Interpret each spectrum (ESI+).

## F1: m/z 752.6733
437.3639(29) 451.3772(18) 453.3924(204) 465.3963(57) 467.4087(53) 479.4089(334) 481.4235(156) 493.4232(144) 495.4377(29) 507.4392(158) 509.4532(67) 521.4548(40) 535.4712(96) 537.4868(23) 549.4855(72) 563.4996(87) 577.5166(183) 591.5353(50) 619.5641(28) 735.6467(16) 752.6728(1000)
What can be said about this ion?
[M+NH4]+ of TG 43:1, C46H86O6 (rule-based lipid annotation). It comes off at 583 s.
Peak assignments: m/z 437.3639 C27H49O4+; m/z 451.3772 C28H51O4+; m/z 453.3924 C28H53O4+; m/z 465.3963 C29H53O4+; m/z 467.4087 C29H55O4+; m/z 479.4089 C30H55O4+; m/z 481.4235 C30H57O4+; m/z 493.4232 C31H57O4+; m/z 495.4377 C31H59O4+; m/z 507.4392 C32H59O4+; m/z 509.4532 C32H61O4+; m/z 521.4548 C33H61O4+; m/z 535.4712 C34H63O4+; m/z 537.4868 C34H65O4+; m/z 549.4855 C35H65O4+; m/z 563.4996 C36H67O4+; m/z 577.5166 C37H69O4+; m/z 591.5353 C38H71O4+; m/z 619.5641 C40H75O4+; m/z 735.6467 C46H87O6+; m/z 752.6728 C46H90NO6+ (precursor)

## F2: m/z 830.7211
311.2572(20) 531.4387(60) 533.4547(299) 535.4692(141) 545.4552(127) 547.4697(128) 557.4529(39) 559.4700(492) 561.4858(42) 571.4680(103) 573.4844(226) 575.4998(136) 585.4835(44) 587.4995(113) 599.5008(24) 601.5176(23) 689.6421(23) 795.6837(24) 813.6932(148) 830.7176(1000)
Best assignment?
Lipid: TG 49:4 (C52H92O6, [M+NH4]+). It comes off at 591 s.
Peak assignments: m/z 311.2572 C19H35O3+; m/z 531.4387 C34H59O4+; m/z 533.4547 C34H61O4+; m/z 535.4692 C34H63O4+; m/z 545.4552 C35H61O4+; m/z 547.4697 C35H63O4+; m/z 557.4529 C36H61O4+; m/z 559.4700 C36H63O4+; m/z 561.4858 C36H65O4+; m/z 571.4680 C37H63O4+; m/z 573.4844 C37H65O4+; m/z 575.4998 C37H67O4+; m/z 585.4835 C38H65O4+; m/z 587.4995 C38H67O4+; m/z 599.5008 C39H67O4+; m/z 601.5176 C39H69O4+; m/z 689.6421 C45H85O4+; m/z 795.6837 C52H91O5+; m/z 813.6932 C52H93O6+; m/z 830.7176 C52H96NO6+ (precursor)

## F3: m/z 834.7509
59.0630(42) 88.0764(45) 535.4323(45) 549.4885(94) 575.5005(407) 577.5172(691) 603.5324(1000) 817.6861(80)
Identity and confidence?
triacylglycerol; TG 49:2; C52H96O6; [M+NH4]+. It comes off at 579 s.
Peak assignments: m/z 88.0764 C4H10NO+; m/z 535.4323 C33H59O5+; m/z 549.4885 C35H65O4+; m/z 575.5005 C37H67O4+; m/z 577.5172 C37H69O4+; m/z 603.5324 C39H71O4+

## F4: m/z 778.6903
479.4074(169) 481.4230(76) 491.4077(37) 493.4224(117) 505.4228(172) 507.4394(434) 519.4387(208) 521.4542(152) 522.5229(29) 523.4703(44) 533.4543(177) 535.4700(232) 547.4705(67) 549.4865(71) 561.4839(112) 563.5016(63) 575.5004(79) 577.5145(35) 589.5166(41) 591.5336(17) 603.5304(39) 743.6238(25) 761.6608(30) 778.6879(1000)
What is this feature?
[M+NH4]+ of TG 45:2, C48H88O6 (rule-based lipid annotation). Sum composition; the individual chains are not resolved. It comes off at 586 s.
Peak assignments: m/z 479.4074 C30H55O4+; m/z 481.4230 C30H57O4+; m/z 491.4077 C31H55O4+; m/z 493.4224 C31H57O4+; m/z 505.4228 C32H57O4+; m/z 507.4394 C32H59O4+; m/z 519.4387 C33H59O4+; m/z 521.4542 C33H61O4+; m/z 522.5229 C34H68NO2+; m/z 523.4703 C33H63O4+; m/z 533.4543 C34H61O4+; m/z 535.4700 C34H63O4+; m/z 547.4705 C35H63O4+; m/z 549.4865 C35H65O4+; m/z 561.4839 C36H65O4+; m/z 563.5016 C36H67O4+; m/z 575.5004 C37H67O4+; m/z 577.5145 C37H69O4+; m/z 589.5166 C38H69O4+; m/z 591.5336 C38H71O4+; m/z 603.5304 C39H71O4+; m/z 761.6608 C48H89O6+; m/z 778.6879 C48H92NO6+ (precursor)

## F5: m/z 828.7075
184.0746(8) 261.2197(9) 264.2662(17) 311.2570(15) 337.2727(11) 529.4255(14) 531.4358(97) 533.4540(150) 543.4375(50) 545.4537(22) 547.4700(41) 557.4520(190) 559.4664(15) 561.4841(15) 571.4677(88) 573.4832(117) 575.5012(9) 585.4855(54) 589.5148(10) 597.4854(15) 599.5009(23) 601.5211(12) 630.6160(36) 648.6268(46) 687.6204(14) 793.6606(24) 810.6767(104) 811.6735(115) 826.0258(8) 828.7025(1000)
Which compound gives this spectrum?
Composition C52H94NO6+; not identified further. Likely class: Glycerolipids. Confidence 0.95. It comes off at 579 s.
Peak assignments: m/z 184.0746 C12H10NO+; m/z 261.2197 C18H29O+; m/z 311.2570 C19H35O3+; m/z 337.2727 C21H37O3+; m/z 529.4255 C34H57O4+; m/z 533.4540 C34H61O4+; m/z 543.4375 C35H59O4+; m/z 545.4537 C35H61O4+; m/z 547.4700 C35H63O4+; m/z 557.4520 C36H61O4+; m/z 561.4841 C36H65O4+; m/z 571.4677 C37H63O4+; m/z 573.4832 C37H65O4+; m/z 575.5012 C37H67O4+; m/z 585.4855 C38H65O4+; m/z 589.5148 C38H69O4+; m/z 597.4854 C39H65O4+; m/z 599.5009 C39H67O4+; m/z 601.5211 C39H69O4+; m/z 630.6160 C42H80NO2+; m/z 648.6268 C42H82NO3+; m/z 828.7025 C52H94NO6+ (precursor)

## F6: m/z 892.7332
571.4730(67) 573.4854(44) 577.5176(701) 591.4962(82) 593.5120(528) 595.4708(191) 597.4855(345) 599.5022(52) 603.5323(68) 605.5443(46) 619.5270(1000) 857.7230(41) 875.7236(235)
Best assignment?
Level 3: TG 54:8 | C57H94O6 | [M+NH4]+. Sum composition; the individual chains are not resolved. It comes off at 584 s.
Peak assignments: m/z 571.4730 C37H63O4+; m/z 573.4854 C37H65O4+; m/z 577.5176 C37H69O4+; m/z 591.4962 C37H67O5+; m/z 593.5120 C37H69O5+; m/z 595.4708 C39H63O4+; m/z 597.4855 C39H65O4+; m/z 599.5022 C39H67O4+; m/z 603.5323 C39H71O4+; m/z 619.5270 C39H71O5+

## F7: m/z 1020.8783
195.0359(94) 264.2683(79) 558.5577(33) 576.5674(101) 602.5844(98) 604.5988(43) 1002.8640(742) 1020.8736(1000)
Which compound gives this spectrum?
Likely formula C62H117NO9 ([M+H]+, ion C62H118NO9+). Likely class: Sphingolipids. Confidence 0.95. It comes off at 583 s.
Peak assignments: m/z 264.2683 C18H34N+; m/z 576.5674 C38H74NO2+; m/z 602.5844 C40H76NO2+; m/z 604.5988 C40H78NO2+; m/z 1002.8640 C62H116NO8+; m/z 1020.8736 C62H118NO9+ (precursor)
Possible structures for C62H117NO9 [M+H]+ (probability): 0.09 CCCCCCC=CCCCCCCCCCC(=O)OC1C(OCC(NC(=O)CCCCCCCCCCCCCCCCCCC)C(O)C=CCCCCCCCCCCCCC)OC(CO)C(O)C1O (in silico); 0.05 CCCCCCCCC=CCCCCCCCC(=O)OCC1OC(OCC(NC(=O)CCCCCCCCCCCCCCCCCCC)C(O)C=CCCCCCCCCCCCCC)C(O)C(O)C1O (in silico); 0.86 none of these

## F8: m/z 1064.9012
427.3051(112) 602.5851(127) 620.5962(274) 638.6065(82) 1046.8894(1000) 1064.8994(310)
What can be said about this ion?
Likely formula C64H121NO10 ([M+H]+, ion C64H122NO10+). Confidence 0.98. It comes off at 585 s.
Peak assignments: m/z 427.3051 C24H43O6+; m/z 602.5851 C40H76NO2+; m/z 620.5962 C40H78NO3+; m/z 638.6065 C40H80NO4+; m/z 1046.8894 C64H120NO9+; m/z 1064.8994 C64H122NO10+ (precursor)
Possible structures for C64H121NO10 [M+H]+ (probability): 0.29 CCCCCCC=CCCCCCCCCCC(=O)OC1C(OCC(NC(=O)C(O)CCCCCCCCCCCCCCCCCCCC)C(O)C=CCCCCCCCCCCCCC)OC(CO)C(O)C1O; 0.71 none of these

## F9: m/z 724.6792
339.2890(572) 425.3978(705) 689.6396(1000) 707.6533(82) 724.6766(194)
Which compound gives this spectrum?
Level 3: DG 18:1_24:0 | C45H86O5 | [M+NH4]+. Chain lengths come from the fragments; sn-positions and double-bond positions are open. It comes off at 581 s.
Peak assignments: m/z 339.2890 C21H39O3+; m/z 425.3978 C27H53O3+; m/z 689.6396 C45H85O4+; m/z 707.6533 C45H87O5+; m/z 724.6766 C45H90NO5+ (precursor)

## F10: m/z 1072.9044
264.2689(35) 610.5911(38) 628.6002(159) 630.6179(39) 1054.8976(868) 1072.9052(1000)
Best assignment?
[M+H]+ of HexCer 60:5;O3, C66H121NO9. Confidence 0.92. It comes off at 585 s.
Peak assignments: m/z 264.2689 C18H34N+; m/z 610.5911 C42H76NO+; m/z 628.6002 C42H78NO2+; m/z 630.6179 C42H80NO2+; m/z 1054.8976 C66H120NO8+; m/z 1072.9052 C66H122NO9+ (precursor)

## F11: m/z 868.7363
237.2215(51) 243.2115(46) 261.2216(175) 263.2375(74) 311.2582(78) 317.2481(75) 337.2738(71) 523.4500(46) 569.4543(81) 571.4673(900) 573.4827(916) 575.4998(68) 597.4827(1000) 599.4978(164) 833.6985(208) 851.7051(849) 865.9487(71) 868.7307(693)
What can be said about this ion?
triacylglycerol; TG 52:6; C55H94O6; [M+NH4]+. Only the total of carbons and double bonds is known. It comes off at 590 s.
Peak assignments: m/z 237.2215 C16H29O+; m/z 243.2115 C18H27+; m/z 261.2216 C18H29O+; m/z 263.2375 C18H31O+; m/z 311.2582 C19H35O3+; m/z 317.2481 C21H33O2+; m/z 337.2738 C21H37O3+; m/z 523.4500 C36H59O2+; m/z 569.4543 C37H61O4+; m/z 571.4673 C37H63O4+; m/z 573.4827 C37H65O4+; m/z 575.4998 C37H67O4+; m/z 597.4827 C39H65O4+; m/z 833.6985 C55H93O5+; m/z 851.7051 C55H95O6+; m/z 868.7307 C55H98NO6+ (precursor)

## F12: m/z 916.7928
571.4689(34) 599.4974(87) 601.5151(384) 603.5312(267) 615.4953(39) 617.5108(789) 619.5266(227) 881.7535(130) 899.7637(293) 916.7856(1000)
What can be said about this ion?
C57H102O7, [M+NH4]+: TG 54:4;O or an isomer (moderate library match). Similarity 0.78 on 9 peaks. It comes off at 582 s.
Peak assignments: m/z 601.5151 C39H69O4+; m/z 603.5312 C39H71O4+; m/z 617.5108 C39H69O5+; m/z 619.5266 C39H71O5+; m/z 899.7637 C57H103O7+; m/z 916.7856 C57H106NO7+ (precursor)

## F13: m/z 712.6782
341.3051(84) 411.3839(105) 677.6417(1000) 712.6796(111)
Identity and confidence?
Likely formula C44H86O5 ([M+NH4]+, ion C44H90NO5+). Likely class: Glycerolipids. Confidence 1.00. It comes off at 588 s.
Peak assignments: m/z 341.3051 C21H41O3+; m/z 411.3839 C26H51O3+; m/z 677.6417 C44H85O4+; m/z 712.6796 C44H90NO5+ (precursor)

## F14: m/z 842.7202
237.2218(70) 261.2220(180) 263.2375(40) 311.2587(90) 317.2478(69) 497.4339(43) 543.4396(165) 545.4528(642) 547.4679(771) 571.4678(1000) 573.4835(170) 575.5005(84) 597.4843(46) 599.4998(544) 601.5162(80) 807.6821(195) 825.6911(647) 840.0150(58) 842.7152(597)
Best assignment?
triacylglycerol; TG 50:5; C53H92O6; [M+NH4]+. It comes off at 584 s.
Peak assignments: m/z 237.2218 C16H29O+; m/z 261.2220 C18H29O+; m/z 263.2375 C18H31O+; m/z 311.2587 C19H35O3+; m/z 317.2478 C21H33O2+; m/z 497.4339 C34H57O2+; m/z 543.4396 C35H59O4+; m/z 545.4528 C35H61O4+; m/z 547.4679 C35H63O4+; m/z 571.4678 C37H63O4+; m/z 573.4835 C37H65O4+; m/z 575.5005 C37H67O4+; m/z 597.4843 C39H65O4+; m/z 599.4998 C39H67O4+; m/z 601.5162 C39H69O4+; m/z 807.6821 C53H91O5+; m/z 825.6911 C53H93O6+; m/z 842.7152 C53H96NO6+ (precursor)

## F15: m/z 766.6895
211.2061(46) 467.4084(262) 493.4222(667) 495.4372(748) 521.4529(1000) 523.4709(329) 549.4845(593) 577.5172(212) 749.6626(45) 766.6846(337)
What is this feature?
Lipid: TG 44:1 (C47H88O6, [M+NH4]+). Only the total of carbons and double bonds is known. It comes off at 588 s.
Peak assignments: m/z 211.2061 C14H27O+; m/z 467.4084 C29H55O4+; m/z 493.4222 C31H57O4+; m/z 495.4372 C31H59O4+; m/z 521.4529 C33H61O4+; m/z 523.4709 C33H63O4+; m/z 549.4845 C35H65O4+; m/z 577.5172 C37H69O4+; m/z 749.6626 C47H89O6+; m/z 766.6846 C47H92NO6+ (precursor)

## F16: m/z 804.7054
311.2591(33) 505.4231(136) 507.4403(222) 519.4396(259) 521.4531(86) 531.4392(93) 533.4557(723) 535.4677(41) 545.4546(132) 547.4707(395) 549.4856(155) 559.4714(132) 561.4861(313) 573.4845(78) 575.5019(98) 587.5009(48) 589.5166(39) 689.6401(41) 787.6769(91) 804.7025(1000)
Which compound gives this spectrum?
Level 3: TG 47:3 | C50H90O6 | [M+NH4]+. It comes off at 589 s.
Peak assignments: m/z 311.2591 C19H35O3+; m/z 505.4231 C32H57O4+; m/z 507.4403 C32H59O4+; m/z 519.4396 C33H59O4+; m/z 521.4531 C33H61O4+; m/z 531.4392 C34H59O4+; m/z 533.4557 C34H61O4+; m/z 535.4677 C34H63O4+; m/z 545.4546 C35H61O4+; m/z 547.4707 C35H63O4+; m/z 549.4856 C35H65O4+; m/z 559.4714 C36H63O4+; m/z 561.4861 C36H65O4+; m/z 573.4845 C37H65O4+; m/z 575.5019 C37H67O4+; m/z 587.5009 C38H67O4+; m/z 589.5166 C38H69O4+; m/z 689.6401 C45H85O4+; m/z 787.6769 C50H91O6+; m/z 804.7025 C50H94NO6+ (precursor)

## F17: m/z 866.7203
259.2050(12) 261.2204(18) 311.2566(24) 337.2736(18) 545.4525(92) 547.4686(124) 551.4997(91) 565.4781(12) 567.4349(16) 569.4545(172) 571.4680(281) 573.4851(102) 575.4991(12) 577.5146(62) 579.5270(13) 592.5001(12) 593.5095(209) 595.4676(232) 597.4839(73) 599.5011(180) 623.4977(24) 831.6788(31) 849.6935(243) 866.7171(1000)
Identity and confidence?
[M+NH4]+ of TG 52:7, C55H92O6 (rule-based lipid annotation). Sum composition; the individual chains are not resolved. It comes off at 582 s.
Peak assignments: m/z 259.2050 C18H27O+; m/z 261.2204 C18H29O+; m/z 311.2566 C19H35O3+; m/z 337.2736 C21H37O3+; m/z 545.4525 C35H61O4+; m/z 547.4686 C35H63O4+; m/z 551.4997 C35H67O4+; m/z 565.4781 C35H65O5+; m/z 569.4545 C37H61O4+; m/z 571.4680 C37H63O4+; m/z 573.4851 C37H65O4+; m/z 575.4991 C37H67O4+; m/z 577.5146 C37H69O4+; m/z 593.5095 C37H69O5+; m/z 595.4676 C39H63O4+; m/z 597.4839 C39H65O4+; m/z 599.5011 C39H67O4+; m/z 849.6935 C55H93O6+; m/z 866.7171 C55H96NO6+ (precursor)

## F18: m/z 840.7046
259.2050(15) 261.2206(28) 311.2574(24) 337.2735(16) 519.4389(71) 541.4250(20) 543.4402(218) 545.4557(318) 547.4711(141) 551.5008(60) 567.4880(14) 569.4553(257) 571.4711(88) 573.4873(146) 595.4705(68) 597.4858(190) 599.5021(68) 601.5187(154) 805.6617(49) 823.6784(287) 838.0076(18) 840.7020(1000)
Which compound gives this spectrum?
Lipid: TG 50:6 (C53H90O6, [M+NH4]+). It comes off at 576 s.
Peak assignments: m/z 259.2050 C18H27O+; m/z 261.2206 C18H29O+; m/z 311.2574 C19H35O3+; m/z 337.2735 C21H37O3+; m/z 519.4389 C33H59O4+; m/z 541.4250 C35H57O4+; m/z 543.4402 C35H59O4+; m/z 545.4557 C35H61O4+; m/z 547.4711 C35H63O4+; m/z 551.5008 C35H67O4+; m/z 569.4553 C37H61O4+; m/z 571.4711 C37H63O4+; m/z 573.4873 C37H65O4+; m/z 595.4705 C39H63O4+; m/z 597.4858 C39H65O4+; m/z 599.5021 C39H67O4+; m/z 601.5187 C39H69O4+; m/z 823.6784 C53H91O6+; m/z 840.7020 C53H94NO6+ (precursor)

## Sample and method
Organism: Mus musculus
Run details: strain: BTBR; material: sciatic nerve; time: 36 weeks of age; method: QTOF positive mode; genotype: wild type; treatment: control diet
Study: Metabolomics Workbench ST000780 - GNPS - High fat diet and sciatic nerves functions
